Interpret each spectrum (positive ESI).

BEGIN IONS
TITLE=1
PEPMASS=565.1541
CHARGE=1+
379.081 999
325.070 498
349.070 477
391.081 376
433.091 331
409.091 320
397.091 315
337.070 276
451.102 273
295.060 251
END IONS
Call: Putatively Isoschaftoside (C26H28O14, [M+H]+): O=c1cc(-c2ccc(O)cc2)oc2c(C3OC(CO)C(O)C(O)C3O)c(O)c(C3OCC(O)C(O)C3O)c(O)c12. tR 236 s.
Assigned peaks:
m/z 295.060 C17H11O5+
m/z 325.070 C18H13O6+
m/z 337.070 C19H13O6+
m/z 397.091 C21H17O8+
m/z 433.091 C24H17O8+
m/z 451.102 C24H19O9+

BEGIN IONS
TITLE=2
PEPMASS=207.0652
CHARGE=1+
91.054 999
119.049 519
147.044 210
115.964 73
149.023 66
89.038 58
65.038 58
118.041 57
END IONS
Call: Composition C11H11O4+; not identified further. tR 224 s.
Assigned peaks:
m/z 65.038 C5H5+
m/z 89.038 C7H5+
m/z 91.054 C7H7+
m/z 119.049 C8H7O+ (loss of C3H4O3)
m/z 147.044 C9H7O2+ (loss of C2H4O2)
m/z 149.023 C8H5O3+ (loss of C3H6O)

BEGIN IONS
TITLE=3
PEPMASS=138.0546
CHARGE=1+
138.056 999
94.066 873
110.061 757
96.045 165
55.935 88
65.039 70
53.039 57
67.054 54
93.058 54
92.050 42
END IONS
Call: Composition C7H8NO2+; not identified further. Class: Pyridines and derivatives. tR 50 s.
Assigned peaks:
m/z 53.039 C4H5+ (loss of C3H3NO2)
m/z 65.039 C5H5+ (loss of C2H3NO2)
m/z 67.054 C5H7+ (loss of C2HNO2)
m/z 92.050 C6H6N+ (loss of CH2O2)
m/z 94.066 C6H8N+ (loss of CO2)
m/z 96.045 C5H6NO+ (loss of C2H2O)
m/z 110.061 C6H8NO+ (loss of CO)
m/z 138.056 C7H8NO2+ (precursor)

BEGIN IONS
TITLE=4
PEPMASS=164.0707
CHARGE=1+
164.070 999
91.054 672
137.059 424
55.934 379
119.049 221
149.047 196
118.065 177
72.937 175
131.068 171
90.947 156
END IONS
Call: Composition C9H10NO2+; not identified further. tR 56 s.
Assigned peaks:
m/z 91.054 C7H7+ (loss of C2H3NO2)
m/z 118.065 C8H8N+ (loss of CH2O2)
m/z 119.049 C8H7O+ (loss of CH3NO)
m/z 137.059 C8H9O2+ (loss of HCN)
m/z 149.047 C8H7NO2+•
m/z 164.070 C9H10NO2+ (precursor)

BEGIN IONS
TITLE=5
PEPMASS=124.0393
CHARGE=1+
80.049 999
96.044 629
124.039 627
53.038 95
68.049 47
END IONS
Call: C6H5NO2, seen as [M+H]+. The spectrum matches nicotinic acid, O=C(O)c1cccnc1 (MSI level 2). The isomer Isonicotinic acid (O=C(O)c1ccncc1) fits about as well. tR 52 s.
Assigned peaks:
m/z 53.038 C4H5+ (loss of C2HNO2)
m/z 68.049 C4H6N+ (loss of C2O2)
m/z 80.049 C5H6N+ (loss of CO2)
m/z 96.044 C5H6NO+ (loss of CO)
m/z 124.039 C6H6NO2+ (precursor)

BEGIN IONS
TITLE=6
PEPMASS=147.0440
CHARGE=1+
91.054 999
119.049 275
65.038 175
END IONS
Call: Composition C9H7O2+; not identified further. tR 179 s.
Assigned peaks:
m/z 65.038 C5H5+ (loss of C4H2O2)
m/z 91.054 C7H7+ (loss of C2O2)
m/z 119.049 C8H7O+ (loss of CO)

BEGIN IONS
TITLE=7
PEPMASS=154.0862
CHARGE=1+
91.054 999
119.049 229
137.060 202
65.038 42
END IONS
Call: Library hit: Dopamine; C8H11NO2; [M+H]+; Oc1cc(CCN)ccc1O. tR 60 s.
Assigned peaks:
m/z 65.038 C5H5+ (loss of C3H7NO2)
m/z 91.054 C7H7+ benzyl/tropylium
m/z 119.049 C8H7O+ (loss of H2O + NH3)
m/z 137.060 C8H9O2+ (loss of NH3)

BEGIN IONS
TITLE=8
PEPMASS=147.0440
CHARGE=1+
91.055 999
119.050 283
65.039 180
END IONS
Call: Composition C9H7O2+; not identified further. May be an in-source fragment. tR 205 s.
Assigned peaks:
m/z 65.039 C5H5+ (loss of C4H2O2)
m/z 91.055 C7H7+ (loss of C2O2)
m/z 119.050 C8H7O+ (loss of CO)

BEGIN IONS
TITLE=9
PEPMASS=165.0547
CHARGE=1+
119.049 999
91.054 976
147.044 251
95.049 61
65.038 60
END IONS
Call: Composition C9H9O3+; not identified further. tR 160 s.
Assigned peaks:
m/z 65.038 C5H5+
m/z 91.054 C7H7+ (loss of C2H2O3)
m/z 95.049 C6H7O+ (loss of C3H2O2)
m/z 119.049 C8H7O+ (loss of CH2O2)
m/z 147.044 C9H7O2+ (loss of H2O)

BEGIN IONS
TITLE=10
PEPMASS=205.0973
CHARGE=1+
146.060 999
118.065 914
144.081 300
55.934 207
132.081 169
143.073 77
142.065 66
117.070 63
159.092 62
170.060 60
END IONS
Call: [M+H]+ of Tryptophan (C11H12N2O2); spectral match. NC(Cc1c[nH]c2ccccc12)C(=O)O. tR 156 s.
Assigned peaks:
m/z 117.070 C9H9+ (loss of C2H4N2O2)
m/z 118.065 C8H8N+ (piece *c1c[nH]c2ccccc12)
m/z 132.081 C9H10N+ (piece *Cc1c[nH]c2ccccc12)
m/z 142.065 C10H8N+ (loss of CH5NO2)
m/z 144.081 C10H10N+ (loss of CH3NO2)
m/z 146.060 C9H8NO+ (loss of C2H5NO)
m/z 159.092 C10H11N2+ tryptophan immonium
m/z 170.060 C11H8NO+ (loss of H2O + NH3)

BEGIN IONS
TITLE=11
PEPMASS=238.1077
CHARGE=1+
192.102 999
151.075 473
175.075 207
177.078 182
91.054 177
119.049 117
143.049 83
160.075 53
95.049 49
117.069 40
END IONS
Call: Level 3: related to the [M+H]+ ion of 3-Methyl-L-phenylalanine, Cc1cccc(CC(N)C(=O)O)c1, with +C2H2O2 (+58.0055 Da). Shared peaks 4, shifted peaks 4. Formula C12H15NO4, [M+H]+. The formula is firmer than the structure. tR 86 s.
Assigned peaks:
m/z 91.054 C7H7+
m/z 95.049 C6H7O+
m/z 117.069 C9H9+
m/z 151.075 C9H11O2+ (loss of C3H5NO2)
m/z 175.075 C11H11O2+ (loss of CH5NO2)
m/z 177.078 C10H11NO2+•
m/z 192.102 C11H14NO2+ (loss of CH2O2)

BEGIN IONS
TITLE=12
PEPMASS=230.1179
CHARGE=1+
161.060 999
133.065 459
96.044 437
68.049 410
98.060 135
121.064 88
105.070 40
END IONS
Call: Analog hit: Piperlotine A | COc1ccc(C=CC(=O)N2CCCC2)cc1 | [M+H]+ | delta -2.0157 | -H2. 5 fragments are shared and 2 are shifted. Formula C14H15NO2, [M+H]+. The formula is firmer than the structure. tR 102 s.
Assigned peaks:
m/z 68.049 C4H6N+
m/z 96.044 C5H6NO+
m/z 98.060 C5H8NO+
m/z 105.070 C8H9+
m/z 133.065 C9H9O+ (loss of C5H7NO)
m/z 161.060 C10H9O2+ (loss of C4H7N)

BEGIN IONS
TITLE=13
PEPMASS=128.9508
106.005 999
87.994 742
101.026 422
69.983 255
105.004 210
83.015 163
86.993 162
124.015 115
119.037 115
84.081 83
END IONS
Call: Unknown. tR 40 s.

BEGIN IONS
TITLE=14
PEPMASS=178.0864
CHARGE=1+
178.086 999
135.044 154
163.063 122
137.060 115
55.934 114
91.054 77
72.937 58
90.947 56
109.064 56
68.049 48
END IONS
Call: Composition C10H12NO2+; not identified further. tR 82 s.
Assigned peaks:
m/z 68.049 C4H6N+
m/z 91.054 C7H7+ (loss of C3H5NO2)
m/z 109.064 C7H9O+ (loss of C3H3NO)
m/z 135.044 C8H7O2+ (loss of C2H5N)
m/z 137.060 C8H9O2+ (loss of C2H3N)
m/z 163.063 C9H9NO2+•
m/z 178.086 C10H12NO2+ (precursor)

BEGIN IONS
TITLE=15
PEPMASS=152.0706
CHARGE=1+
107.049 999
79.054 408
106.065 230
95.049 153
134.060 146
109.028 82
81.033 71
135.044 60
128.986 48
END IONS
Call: Composition C8H10NO2+; not identified further. tR 126 s.
Assigned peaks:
m/z 79.054 C6H7+ (loss of C2H3NO2)
m/z 81.033 C5H5O+ (loss of C3H5NO)
m/z 95.049 C6H7O+ (loss of C2H3NO)
m/z 106.065 C7H8N+ (loss of CH2O2)
m/z 107.049 C7H7O+ (loss of CH3NO)
m/z 109.028 C6H5O2+ (loss of C2H5N)
m/z 134.060 C8H8NO+ (loss of H2O)
m/z 135.044 C8H7O2+ (loss of NH3)
Structure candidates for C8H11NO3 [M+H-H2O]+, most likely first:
Norepinephrine, NCC(O)c1ccc(O)c(O)c1: 42%
2-(2-amino-1-hydroxyethyl)benzene-1,4-diol, NCC(O)c1cc(O)ccc1O: 3%
none of these: 55%

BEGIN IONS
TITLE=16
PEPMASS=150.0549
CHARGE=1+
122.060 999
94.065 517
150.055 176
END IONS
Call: Composition C8H8NO2+; not identified further. tR 82 s.
Assigned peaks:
m/z 94.065 C6H8N+ (loss of C2O2)
m/z 122.060 C7H8NO+ (loss of CO)
m/z 150.055 C8H8NO2+ (precursor)

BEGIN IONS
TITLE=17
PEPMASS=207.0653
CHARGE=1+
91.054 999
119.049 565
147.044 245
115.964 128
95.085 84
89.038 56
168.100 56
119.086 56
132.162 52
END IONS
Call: Composition C11H11O4+; not identified further. tR 201 s.
Assigned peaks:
m/z 89.038 C7H5+
m/z 91.054 C7H7+
m/z 119.049 C8H7O+ (loss of C3H4O3)
m/z 119.086 C9H11+ (loss of C2O4)
m/z 147.044 C9H7O2+ (loss of C2H4O2)

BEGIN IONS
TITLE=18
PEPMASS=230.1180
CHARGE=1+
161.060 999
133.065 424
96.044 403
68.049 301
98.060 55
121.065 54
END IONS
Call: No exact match. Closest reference: Piperlotine A, COc1ccc(C=CC(=O)N2CCCC2)cc1 ([M+H]+ 232.1332), shifted by -2.0157 (-H2). 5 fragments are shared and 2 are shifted. Ion C14H16NO2+, neutral C14H15NO2. The formula is firmer than the structure. tR 37 s.
Assigned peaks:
m/z 68.049 C4H6N+
m/z 96.044 C5H6NO+
m/z 98.060 C5H8NO+
m/z 133.065 C9H9O+ (loss of C5H7NO)
m/z 161.060 C10H9O2+ (loss of C4H7N)

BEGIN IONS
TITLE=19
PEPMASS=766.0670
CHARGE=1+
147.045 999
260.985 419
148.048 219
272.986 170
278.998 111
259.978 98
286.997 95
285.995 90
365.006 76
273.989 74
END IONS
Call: No annotation. tR 161 s.

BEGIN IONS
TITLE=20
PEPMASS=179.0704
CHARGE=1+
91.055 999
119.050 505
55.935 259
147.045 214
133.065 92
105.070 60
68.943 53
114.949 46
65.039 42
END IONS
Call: Composition C10H11O3+; not identified further. tR 183 s.
Assigned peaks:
m/z 65.039 C5H5+
m/z 91.055 C7H7+ (loss of C3H4O3)
m/z 105.070 C8H9+ (loss of C2H2O3)
m/z 119.050 C8H7O+ (loss of C2H4O2)
m/z 133.065 C9H9O+ (loss of CH2O2)
Structure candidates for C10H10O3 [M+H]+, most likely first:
Coniferyl aldehyde, COc1cc(C=CC=O)ccc1O: 6%
CC=CC1=CC(=O)C(OC)=CC1=O (in silico): 5%
none of these: 89%

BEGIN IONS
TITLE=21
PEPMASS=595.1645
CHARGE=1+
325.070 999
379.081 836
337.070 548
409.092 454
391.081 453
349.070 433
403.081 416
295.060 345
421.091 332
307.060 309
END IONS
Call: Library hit: Vicenin 2; C27H30O15; [M+H]+; O=c1cc(-c2ccc(O)cc2)oc2c(C3OC(CO)C(O)C(O)C3O)c(O)c(C3OC(CO)C(O)C(O)C3O)c(O)c12. tR 223 s.
Assigned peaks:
m/z 295.060 C17H11O5+
m/z 307.060 C18H11O5+
m/z 325.070 C18H13O6+
m/z 337.070 C19H13O6+

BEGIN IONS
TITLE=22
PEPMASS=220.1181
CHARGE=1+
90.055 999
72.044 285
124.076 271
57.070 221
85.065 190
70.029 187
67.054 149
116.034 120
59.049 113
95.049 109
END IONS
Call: [M+H]+, C9H17NO5, CC(C)(CO)C(O)C(=O)NCCC(=O)O, pantothenic acid [level 2]. tR 133 s.
Assigned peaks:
m/z 57.070 C4H9+
m/z 59.049 C3H7O+
m/z 67.054 C5H7+
m/z 70.029 C3H4NO+
m/z 72.044 C3H6NO+
m/z 85.065 C5H9O+
m/z 90.055 C3H8NO2+
m/z 95.049 C6H7O+
m/z 116.034 C4H6NO3+ (piece *C(=O)NCCC(=O)O)
m/z 124.076 C7H10NO+ (loss of C2H8O4)

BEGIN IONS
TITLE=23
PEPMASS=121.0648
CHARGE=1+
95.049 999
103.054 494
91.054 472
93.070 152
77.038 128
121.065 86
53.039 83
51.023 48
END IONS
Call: Composition C8H9O+; not identified further. tR 69 s.
Assigned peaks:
m/z 51.023 C4H3+ (loss of C4H6O)
m/z 53.039 C4H5+ (loss of C4H4O)
m/z 77.038 C6H5+ (loss of C2H4O)
m/z 91.054 C7H7+ (loss of CH2O)
m/z 93.070 C7H9+ (loss of CO)
m/z 95.049 C6H7O+ (loss of C2H2)
m/z 103.054 C8H7+ (loss of H2O)
m/z 121.065 C8H9O+ (precursor)

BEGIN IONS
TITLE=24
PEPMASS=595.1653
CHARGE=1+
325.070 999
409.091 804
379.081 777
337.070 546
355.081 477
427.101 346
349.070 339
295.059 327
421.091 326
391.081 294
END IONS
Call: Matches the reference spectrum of Vicenin 2. Formula C27H30O15, ion [M+H]+, structure O=c1cc(-c2ccc(O)cc2)oc2c(C3OC(CO)C(O)C(O)C3O)c(O)c(C3OC(CO)C(O)C(O)C3O)c(O)c12. tR 245 s.
Assigned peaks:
m/z 295.059 C17H11O5+
m/z 325.070 C18H13O6+
m/z 337.070 C19H13O6+
m/z 355.081 C19H15O7+
m/z 427.101 C22H19O9+

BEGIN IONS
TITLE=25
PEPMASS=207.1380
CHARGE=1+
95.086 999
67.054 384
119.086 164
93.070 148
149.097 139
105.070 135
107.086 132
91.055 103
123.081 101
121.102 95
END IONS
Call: Composition C13H19O2+; not identified further. tR 238 s.
Assigned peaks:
m/z 67.054 C5H7+
m/z 91.055 C7H7+
m/z 93.070 C7H9+
m/z 95.086 C7H11+
m/z 105.070 C8H9+
m/z 107.086 C8H11+
m/z 119.086 C9H11+ (loss of C4H8O2)
m/z 121.102 C9H13+ (loss of C4H6O2)
m/z 123.081 C8H11O+ (loss of C5H8O)
Structure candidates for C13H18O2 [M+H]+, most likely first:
4-Oxo-b-ionone, CC(=O)C=CC1=C(C)C(=O)CCC1(C)C: 7%
3,5,5-trimethyl-4-[(E)-3-oxobut-1-enyl]cyclohex-2-en-1-one, CC(=O)C=CC1C(C)=CC(=O)CC1(C)C: 5%
none of these: 88%

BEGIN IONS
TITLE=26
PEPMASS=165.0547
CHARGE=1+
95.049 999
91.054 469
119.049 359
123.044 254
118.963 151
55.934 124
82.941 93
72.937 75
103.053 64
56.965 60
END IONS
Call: Composition C9H9O3+; not identified further. tR 62 s.
Assigned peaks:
m/z 91.054 C7H7+ (loss of C2H2O3)
m/z 95.049 C6H7O+ (loss of C3H2O2)
m/z 103.053 C8H7+ (loss of CH2O3)
m/z 119.049 C8H7O+ (loss of CH2O2)
m/z 123.044 C7H7O2+ (loss of C2H2O)

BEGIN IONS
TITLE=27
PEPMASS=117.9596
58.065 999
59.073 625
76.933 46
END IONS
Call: Unknown. tR 181 s.

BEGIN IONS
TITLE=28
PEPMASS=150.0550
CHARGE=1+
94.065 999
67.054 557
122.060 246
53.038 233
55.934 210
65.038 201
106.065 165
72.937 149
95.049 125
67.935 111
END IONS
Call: Composition C8H8NO2+; not identified further. Class: Pyridines and derivatives. tR 140 s.
Assigned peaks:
m/z 53.038 C4H5+ (loss of C4H3NO2)
m/z 65.038 C5H5+ (loss of C3H3NO2)
m/z 67.054 C5H7+ (loss of C3HNO2)
m/z 94.065 C6H8N+ (loss of C2O2)
m/z 95.049 C6H7O+ (loss of C2HNO)
m/z 106.065 C7H8N+ (loss of CO2)
m/z 122.060 C7H8NO+ (loss of CO)

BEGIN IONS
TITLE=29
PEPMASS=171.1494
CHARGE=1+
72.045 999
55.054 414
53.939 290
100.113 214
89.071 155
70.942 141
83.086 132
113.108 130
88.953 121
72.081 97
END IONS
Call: Likely formula C9H18N2O ([M+H]+, ion C9H19N2O+). tR 90 s.
Assigned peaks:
m/z 55.054 C4H7+
m/z 72.045 C3H6NO+ (loss of C6H13N)
m/z 72.081 C4H10N+ (loss of C5H9NO)
m/z 83.086 C6H11+ (loss of C3H8N2O)
m/z 89.071 C3H9N2O+ (loss of C6H10)
m/z 100.113 C6H14N+ (loss of C3H5NO)
m/z 113.108 C6H13N2+ (loss of C3H6O)
Structure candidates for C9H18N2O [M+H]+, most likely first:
3-Cyclohexyl-1,1-dimethylurea, CN(C)C(=O)NC1CCCCC1: 32%
none of these: 68%

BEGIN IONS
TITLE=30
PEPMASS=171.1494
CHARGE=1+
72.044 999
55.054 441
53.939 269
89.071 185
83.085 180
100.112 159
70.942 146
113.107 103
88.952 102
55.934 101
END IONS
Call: Likely formula C9H18N2O ([M+H]+, ion C9H19N2O+). tR 65 s.
Assigned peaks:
m/z 55.054 C4H7+
m/z 72.044 C3H6NO+ (loss of C6H13N)
m/z 83.085 C6H11+ (loss of C3H8N2O)
m/z 89.071 C3H9N2O+ (loss of C6H10)
m/z 100.112 C6H14N+ (loss of C3H5NO)
m/z 113.107 C6H13N2+ (loss of C3H6O)
Structure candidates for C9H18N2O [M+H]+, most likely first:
3-Cyclohexyl-1,1-dimethylurea, CN(C)C(=O)NC1CCCCC1: 32%
none of these: 68%

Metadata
Source: Piper
Instrument: Orbitrap ID-X
Preparation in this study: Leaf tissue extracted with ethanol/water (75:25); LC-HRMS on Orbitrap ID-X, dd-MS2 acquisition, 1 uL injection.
Material: leaf
Extract: ethanol/water 75:25
Method: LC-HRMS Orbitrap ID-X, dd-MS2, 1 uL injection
Title: Piper Plants LC-HRMS Screening
